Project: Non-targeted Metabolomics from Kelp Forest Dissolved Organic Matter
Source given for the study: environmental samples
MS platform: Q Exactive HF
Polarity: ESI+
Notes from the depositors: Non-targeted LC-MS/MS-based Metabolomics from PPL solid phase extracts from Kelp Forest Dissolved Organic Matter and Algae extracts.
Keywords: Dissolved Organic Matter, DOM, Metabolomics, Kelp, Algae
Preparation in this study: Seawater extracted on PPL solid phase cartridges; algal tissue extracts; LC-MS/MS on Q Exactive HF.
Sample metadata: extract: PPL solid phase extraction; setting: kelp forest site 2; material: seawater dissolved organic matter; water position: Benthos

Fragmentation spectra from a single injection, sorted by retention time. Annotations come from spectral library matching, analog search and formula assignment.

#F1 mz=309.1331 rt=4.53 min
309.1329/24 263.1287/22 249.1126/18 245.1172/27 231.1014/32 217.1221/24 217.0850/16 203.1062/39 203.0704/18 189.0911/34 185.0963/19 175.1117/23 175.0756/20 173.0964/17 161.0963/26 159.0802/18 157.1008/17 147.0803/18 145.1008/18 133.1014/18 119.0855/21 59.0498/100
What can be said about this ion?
Ion C16H21O6+, likely [M+H]+ of C16H20O6; structure open. Confidence 0.92.
Peak formulas, by exact mass: 59.0498 = C3H7O+; 119.0855 = C9H11+; 133.1014 = C10H13+; 145.1008 = C11H13+; 147.0803 = C10H11O+; 157.1008 = C12H13+; 159.0802 = C11H11O+; 161.0963 = C11H13O+; 173.0964 = C12H13O+; 175.0756 = C11H11O2+; 175.1117 = C12H15O+; 185.0963 = C13H13O+; 189.0911 = C12H13O2+; 203.0704 = C12H11O3+; 203.1062 = C13H15O2+; 217.1221 = C14H17O2+; 231.1014 = C14H15O3+; 245.1172 = C15H17O3+; 249.1126 = C14H17O4+; 263.1287 = C15H19O4+; 309.1329 = C16H21O6+ (precursor)

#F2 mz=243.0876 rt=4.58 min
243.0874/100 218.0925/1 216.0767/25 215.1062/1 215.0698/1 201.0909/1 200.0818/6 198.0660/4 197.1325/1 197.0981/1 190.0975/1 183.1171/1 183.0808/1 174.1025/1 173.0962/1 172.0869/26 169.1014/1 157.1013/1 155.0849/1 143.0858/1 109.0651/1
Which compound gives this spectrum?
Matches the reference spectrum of lumichrome. Formula C12H10N4O2, ion [M+H]+, structure n1c2cc(C)c(C)cc2nc2c(=O)[nH]c(=O)[nH]c12. Belongs to Organoheterocyclic compounds > Pteridines and derivatives.
Peak formulas, by exact mass: 172.0869 = C10H10N3+; 198.0660 = C11H8N3O+; 200.0818 = C11H10N3O+; 216.0767 = C11H10N3O2+; 243.0874 = C12H11N4O2+ (precursor)

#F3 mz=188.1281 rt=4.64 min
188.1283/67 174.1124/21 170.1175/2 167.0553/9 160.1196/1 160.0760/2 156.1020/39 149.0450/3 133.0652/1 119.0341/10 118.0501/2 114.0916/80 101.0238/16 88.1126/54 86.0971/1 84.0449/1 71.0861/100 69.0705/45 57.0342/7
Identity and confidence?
Ion C9H18NO3+, likely [M+H]+ of C9H17NO3; structure open. Confidence 0.96.
Peak formulas, by exact mass: 57.0342 = C3H5O+; 69.0705 = C5H9+; 71.0861 = C5H11+; 88.1126 = C5H14N+; 101.0238 = C4H5O3+; 114.0916 = C6H12NO+; 156.1020 = C8H14NO2+; 174.1124 = C8H16NO3+; 188.1283 = C9H18NO3+ (precursor)

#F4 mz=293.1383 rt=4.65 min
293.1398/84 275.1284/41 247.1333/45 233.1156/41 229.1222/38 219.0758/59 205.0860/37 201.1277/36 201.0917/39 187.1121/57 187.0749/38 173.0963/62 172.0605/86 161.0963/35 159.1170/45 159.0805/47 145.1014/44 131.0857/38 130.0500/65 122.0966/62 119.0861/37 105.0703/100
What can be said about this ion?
Composition C16H21O5+; not identified further. Confidence 1.00.
Peak formulas, by exact mass: 105.0703 = C8H9+; 119.0861 = C9H11+; 131.0857 = C10H11+; 145.1014 = C11H13+; 159.0805 = C11H11O+; 159.1170 = C12H15+; 161.0963 = C11H13O+; 173.0963 = C12H13O+; 187.0749 = C12H11O2+; 187.1121 = C13H15O+; 201.0917 = C13H13O2+; 201.1277 = C14H17O+; 205.0860 = C12H13O3+; 229.1222 = C15H17O2+; 247.1333 = C15H19O3+; 275.1284 = C16H19O4+; 293.1398 = C16H21O5+ (precursor)

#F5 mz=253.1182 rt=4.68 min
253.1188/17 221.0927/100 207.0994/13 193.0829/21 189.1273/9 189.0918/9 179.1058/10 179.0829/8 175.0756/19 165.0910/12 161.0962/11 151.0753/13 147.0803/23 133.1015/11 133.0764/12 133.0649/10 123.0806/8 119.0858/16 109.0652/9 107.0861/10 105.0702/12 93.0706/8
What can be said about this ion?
Ion C12H17N2O4+, likely [M+H]+ of C12H16N2O4; structure open. Confidence 0.96.
Peak formulas, by exact mass: 93.0706 = C7H9+; 105.0702 = C8H9+; 107.0861 = C8H11+; 109.0652 = C7H9O+; 119.0858 = C9H11+; 123.0806 = C8H11O+; 133.0649 = C9H9O+; 133.0764 = C8H9N2+; 133.1015 = C10H13+; 147.0803 = C10H11O+; 151.0753 = C9H11O2+; 161.0962 = C11H13O+; 165.0910 = C10H13O2+; 175.0756 = C11H11O2+; 179.0829 = C9H11N2O2+; 221.0927 = C11H13N2O3+; 253.1188 = C12H17N2O4+ (precursor)

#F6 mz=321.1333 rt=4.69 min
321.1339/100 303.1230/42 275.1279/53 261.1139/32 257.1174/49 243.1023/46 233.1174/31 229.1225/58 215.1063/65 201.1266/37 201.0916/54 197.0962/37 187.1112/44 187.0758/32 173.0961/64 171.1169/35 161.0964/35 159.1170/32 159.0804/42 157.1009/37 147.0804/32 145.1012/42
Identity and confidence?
Ion C17H21O6+, likely [M+H]+ of C17H20O6; structure open. Confidence 0.90.
Peak formulas, by exact mass: 145.1012 = C11H13+; 147.0804 = C10H11O+; 157.1009 = C12H13+; 159.0804 = C11H11O+; 159.1170 = C12H15+; 161.0964 = C11H13O+; 171.1169 = C13H15+; 173.0961 = C12H13O+; 187.0758 = C12H11O2+; 197.0962 = C14H13O+; 201.0916 = C13H13O2+; 215.1063 = C14H15O2+; 229.1225 = C15H17O2+; 233.1174 = C14H17O3+; 243.1023 = C15H15O3+; 257.1174 = C16H17O3+; 275.1279 = C16H19O4+; 303.1230 = C17H19O5+; 321.1339 = C17H21O6+ (precursor)

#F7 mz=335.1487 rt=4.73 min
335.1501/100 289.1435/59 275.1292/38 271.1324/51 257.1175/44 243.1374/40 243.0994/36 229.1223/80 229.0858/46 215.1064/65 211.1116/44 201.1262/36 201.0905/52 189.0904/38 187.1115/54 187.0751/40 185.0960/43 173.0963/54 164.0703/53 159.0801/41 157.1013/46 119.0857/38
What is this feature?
Composition C18H23O6+; not identified further. Confidence 1.00.
Peak formulas, by exact mass: 119.0857 = C9H11+; 157.1013 = C12H13+; 159.0801 = C11H11O+; 173.0963 = C12H13O+; 185.0960 = C13H13O+; 187.0751 = C12H11O2+; 187.1115 = C13H15O+; 201.0905 = C13H13O2+; 211.1116 = C15H15O+; 215.1064 = C14H15O2+; 229.0858 = C14H13O3+; 229.1223 = C15H17O2+; 257.1175 = C16H17O3+; 275.1292 = C16H19O4+; 289.1435 = C17H21O4+; 335.1501 = C18H23O6+ (precursor)

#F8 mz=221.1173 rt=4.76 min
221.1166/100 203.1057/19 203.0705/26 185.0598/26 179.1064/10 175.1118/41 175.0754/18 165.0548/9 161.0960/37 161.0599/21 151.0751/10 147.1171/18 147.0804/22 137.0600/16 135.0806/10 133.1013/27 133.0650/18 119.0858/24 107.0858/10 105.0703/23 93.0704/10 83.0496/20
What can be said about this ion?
Ion C13H17O3+, likely [M+H]+ of C13H16O3; structure open. Confidence 0.75.
Peak formulas, by exact mass: 83.0496 = C5H7O+; 93.0704 = C7H9+; 105.0703 = C8H9+; 107.0858 = C8H11+; 119.0858 = C9H11+; 133.0650 = C9H9O+; 133.1013 = C10H13+; 135.0806 = C9H11O+; 137.0600 = C8H9O2+; 147.0804 = C10H11O+; 147.1171 = C11H15+; 151.0751 = C9H11O2+; 161.0599 = C10H9O2+; 161.0960 = C11H13O+; 165.0548 = C9H9O3+; 175.0754 = C11H11O2+; 175.1118 = C12H15O+; 179.1064 = C11H15O2+; 221.1166 = C13H17O3+ (precursor)

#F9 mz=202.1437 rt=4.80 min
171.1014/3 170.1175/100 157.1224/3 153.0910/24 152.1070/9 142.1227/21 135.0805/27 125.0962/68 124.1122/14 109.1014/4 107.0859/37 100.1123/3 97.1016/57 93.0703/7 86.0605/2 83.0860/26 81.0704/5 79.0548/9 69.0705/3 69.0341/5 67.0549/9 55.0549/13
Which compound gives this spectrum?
Composition C10H20NO3+; not identified further. Likely class: Fatty Acyls. Confidence 1.00.
Peak formulas, by exact mass: 55.0549 = C4H7+; 67.0549 = C5H7+; 69.0341 = C4H5O+; 79.0548 = C6H7+; 81.0704 = C6H9+; 83.0860 = C6H11+; 93.0703 = C7H9+; 97.1016 = C7H13+; 107.0859 = C8H11+; 124.1122 = C8H14N+; 125.0962 = C8H13O+; 135.0805 = C9H11O+; 142.1227 = C8H16NO+; 152.1070 = C9H14NO+; 153.0910 = C9H13O2+; 170.1175 = C9H16NO2+

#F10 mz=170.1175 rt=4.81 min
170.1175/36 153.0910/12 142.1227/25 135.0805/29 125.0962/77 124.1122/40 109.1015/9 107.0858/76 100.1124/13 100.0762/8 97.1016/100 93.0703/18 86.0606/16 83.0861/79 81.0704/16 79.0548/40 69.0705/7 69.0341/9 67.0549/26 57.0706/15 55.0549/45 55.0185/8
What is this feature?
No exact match. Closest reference: Azelaic acid, O=C(O)CCCCCCCC(=O)O ([M+H-H2O]+ 171.1016), shifted by -0.9840 (+HN -O). That gives C9H16NO2+. Treat the relationship as a lead only. Co-elutes with F9, which gives this ion as a fragment: possibly formed in the source.
Peak formulas, by exact mass: 55.0185 = C3H3O+; 55.0549 = C4H7+; 67.0549 = C5H7+; 69.0341 = C4H5O+; 69.0705 = C5H9+; 79.0548 = C6H7+; 81.0704 = C6H9+; 83.0861 = C6H11+; 86.0606 = C4H8NO+; 93.0703 = C7H9+; 97.1016 = C7H13+; 100.1124 = C6H14N+; 107.0858 = C8H11+; 124.1122 = C8H14N+; 125.0962 = C8H13O+; 135.0805 = C9H11O+; 170.1175 = C9H16NO2+ (precursor)

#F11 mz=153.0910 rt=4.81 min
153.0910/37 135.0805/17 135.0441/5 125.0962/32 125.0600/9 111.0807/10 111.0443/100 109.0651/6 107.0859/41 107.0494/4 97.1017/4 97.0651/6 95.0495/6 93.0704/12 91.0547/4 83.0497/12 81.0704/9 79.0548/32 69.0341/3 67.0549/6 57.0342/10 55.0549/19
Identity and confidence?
Composition C9H13O2+; not identified further. Possibly formed in the source. Confidence 1.00. Possibly an in-source product of F9.
Peak formulas, by exact mass: 55.0549 = C4H7+; 57.0342 = C3H5O+; 67.0549 = C5H7+; 79.0548 = C6H7+; 81.0704 = C6H9+; 83.0497 = C5H7O+; 91.0547 = C7H7+; 93.0704 = C7H9+; 95.0495 = C6H7O+; 97.0651 = C6H9O+; 97.1017 = C7H13+; 107.0859 = C8H11+; 109.0651 = C7H9O+; 111.0443 = C6H7O2+; 111.0807 = C7H11O+; 125.0600 = C7H9O2+; 125.0962 = C8H13O+; 135.0805 = C9H11O+; 153.0910 = C9H13O2+ (precursor)

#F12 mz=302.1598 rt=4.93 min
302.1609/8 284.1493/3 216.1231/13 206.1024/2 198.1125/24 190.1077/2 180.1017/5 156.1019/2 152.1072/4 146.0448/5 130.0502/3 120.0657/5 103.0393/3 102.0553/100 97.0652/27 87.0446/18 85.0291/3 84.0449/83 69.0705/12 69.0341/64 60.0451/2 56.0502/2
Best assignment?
Composition C14H24NO6+; not identified further. Confidence 1.00.
Peak formulas, by exact mass: 69.0341 = C4H5O+; 69.0705 = C5H9+; 84.0449 = C4H6NO+; 87.0446 = C4H7O2+; 97.0652 = C6H9O+; 102.0553 = C4H8NO2+; 120.0657 = C4H10NO3+; 146.0448 = C5H8NO4+; 152.1072 = C9H14NO+; 180.1017 = C10H14NO2+; 198.1125 = C10H16NO3+; 216.1231 = C10H18NO4+; 302.1609 = C14H24NO6+ (precursor)
